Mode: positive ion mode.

{"id": "F1", "precursor": 603.3337, "precursorCharge": "1+", "mz": [603.3376, 571.5547, 490.2531, 453.8962, 373.0845, 245.0764, 228.1728, 217.0822, 215.1020, 201.0795, 183.1496, 138.1271, 130.0495, 129.1021, 127.0869, 102.0550, 101.1069, 86.0962, 86.0602, 84.0806, 84.0446, 72.0808, 70.0651, 70.0286], "rel": [48, 23, 22, 22, 21, 103, 29, 79, 28, 23, 58, 26, 28, 387, 22, 64, 33, 122, 23, 999, 95, 99, 71, 40], "annotation": ["precursor", "", "", "", "", "C9H13N2O6+", "", "", "", "", "C10H19N2O+", "", "", "C6H13N2O+", "", "C4H8NO2+", "", "C5H12N+", "", "C5H10N+", "C4H6NO+", "C4H10N+", "C4H8N+", "C3H4NO+"]}
Assignment: The ion is C26H47N6O10+. Confidence 0.99. Observed at 11.3 min. Collision energy 50.

{"id": "F2", "precursor": 255.1450, "precursorCharge": "1+", "mz": [216.9661, 211.1442, 167.0647, 157.0804, 156.0767, 127.0869, 112.0758, 111.0749, 110.0712, 103.9404, 96.0636, 95.0604, 84.0809, 83.0604, 73.0839, 73.0793, 72.0806, 56.0574, 55.0543], "rel": [43, 113, 40, 622, 604, 85, 52, 797, 999, 38, 49, 86, 123, 57, 236, 37, 489, 52, 122], "annotation": ["", "", "", "", "C6H10N3O2+", "C6H11N2O+", "", "", "C5H8N3+", "", "", "C5H7N2+", "C5H10N+", "C4H7N2+", "", "", "C4H10N+", "", "C4H7+"]}
Assignment: Ion C11H19N4O3+, likely [M+H]+ of C11H18N4O3; structure open. Likely class: Carboxylic acids and derivatives. Confidence 0.99. Observed at 11.3 min. Collision energy 50.
Structure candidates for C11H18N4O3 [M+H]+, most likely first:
  valylhistidine, CC(C)C(N)C(=O)NC(Cc1cnc[nH]1)C(=O)O: 50%
  something else: 50%

{"id": "F3", "precursor": 294.1809, "precursorCharge": "1+", "mz": [147.1132, 130.0869, 129.1021, 120.0904, 120.0810, 84.0807, 70.0648, 56.0495], "rel": [30, 39, 61, 25, 108, 999, 26, 43], "annotation": ["", "", "C6H13N2O+", "", "C8H10N+", "C5H10N+", "", "C3H6N+"]}
Assignment: Ion C15H24N3O3+, likely [M+H]+ of C15H23N3O3; structure open. Likely class: Carboxylic acids and derivatives. Confidence 0.99. Observed at 11.3 min. Collision energy 50.
Structure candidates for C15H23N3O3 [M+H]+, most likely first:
  Lysylphenylalanine, NCCCCC(N)C(=O)NC(Cc1ccccc1)C(=O)O: 53%
  phenylalanyllysine, NCCCCC(NC(=O)C(N)Cc1ccccc1)C(=O)O: 6%
  something else: 41%

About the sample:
Organism or sample type: Escherichia coli
Mass spectrometer: Thermo Orbitrap Exploris 240
Run details: time: 4 h; material: culture supernatant; strain: clinical isolate; dose: 4x MIC
Project: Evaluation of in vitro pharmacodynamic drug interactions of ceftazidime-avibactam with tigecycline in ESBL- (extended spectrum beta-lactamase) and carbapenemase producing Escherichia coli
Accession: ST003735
